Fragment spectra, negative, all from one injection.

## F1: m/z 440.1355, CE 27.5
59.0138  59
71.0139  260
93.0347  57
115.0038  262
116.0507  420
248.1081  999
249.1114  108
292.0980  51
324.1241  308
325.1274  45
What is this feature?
Fragments: 324.1241 C19H18NO4-, 248.1081 C17H14NO-, 116.0507 C8H6N-, 115.0038 C4H3O4-, 71.0139 C3H3O2-, 59.0138 C2H3O2-. Ion formula probably C23H22NO8-. Estimated probability 0.51.

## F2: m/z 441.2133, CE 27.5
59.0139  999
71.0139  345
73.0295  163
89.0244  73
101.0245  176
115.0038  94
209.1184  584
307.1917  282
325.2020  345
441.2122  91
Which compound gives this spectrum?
Peaks explained: 209.1184 C12H17O3-, 59.0139 C2H3O2-. Likely formula C22H34O9 ([M-H]-, ion C22H33O9-). Estimated probability 0.92.

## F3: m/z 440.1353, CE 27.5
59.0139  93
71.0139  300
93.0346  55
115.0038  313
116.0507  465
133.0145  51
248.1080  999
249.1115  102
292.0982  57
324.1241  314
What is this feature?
Ion formula probably C23H22NO8-. Estimated probability 0.51.

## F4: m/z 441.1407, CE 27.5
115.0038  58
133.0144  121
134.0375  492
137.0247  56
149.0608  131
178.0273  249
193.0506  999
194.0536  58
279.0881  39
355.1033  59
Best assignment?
Likely formula C20H26O11 ([M-H]-, ion C20H25O11-). Estimated probability 0.99.

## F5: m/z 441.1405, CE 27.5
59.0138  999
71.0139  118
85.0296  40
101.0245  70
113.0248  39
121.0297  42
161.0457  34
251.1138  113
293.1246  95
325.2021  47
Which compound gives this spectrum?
Fragment formulas: 293.1246 C12H21O8-, 251.1138 C10H19O7-, 71.0139 C3H3O2-, 59.0138 C2H3O2-. Likely formula C20H26O11 ([M-H]-, ion C20H25O11-). Estimated probability 0.97.

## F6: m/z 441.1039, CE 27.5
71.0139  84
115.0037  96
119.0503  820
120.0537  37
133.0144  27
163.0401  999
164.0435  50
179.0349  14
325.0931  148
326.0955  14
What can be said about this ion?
Fragments: 163.0401 C9H7O3-, 119.0503 C8H7O-. Likely formula C19H22O12 ([M-H]-, ion C19H21O12-). Estimated probability 0.98.
Possible structures for C19H22O12 [M-H]- (probability): O=C(O)CC(OC(=O)C=Cc1ccc(OC2OC(CO)C(O)C(O)C2O)cc1)C(=O)O (in silico), p=0.12; none of these, p=0.88

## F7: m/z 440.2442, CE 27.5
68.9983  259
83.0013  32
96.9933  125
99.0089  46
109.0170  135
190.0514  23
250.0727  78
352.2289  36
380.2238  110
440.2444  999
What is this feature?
Assigned ions: 96.9933 C4HO3-, 68.9983 C3HO2-. Ion formula probably C26H34NO5-. Estimated probability 0.78.

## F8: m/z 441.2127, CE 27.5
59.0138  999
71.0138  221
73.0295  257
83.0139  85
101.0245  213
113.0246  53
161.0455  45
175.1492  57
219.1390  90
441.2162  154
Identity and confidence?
Assigned ions: 73.0295 C3H5O2-, 59.0138 C2H3O2-. Likely formula C22H34O9 ([M-H]-, ion C22H33O9-). Estimated probability 0.98.

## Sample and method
Species named by the depositors: Raphanus sativus
Acquired on: Q Exactive
Project: Reference metabolome of Raphanus sativus, several tissues, redundant spectra removed
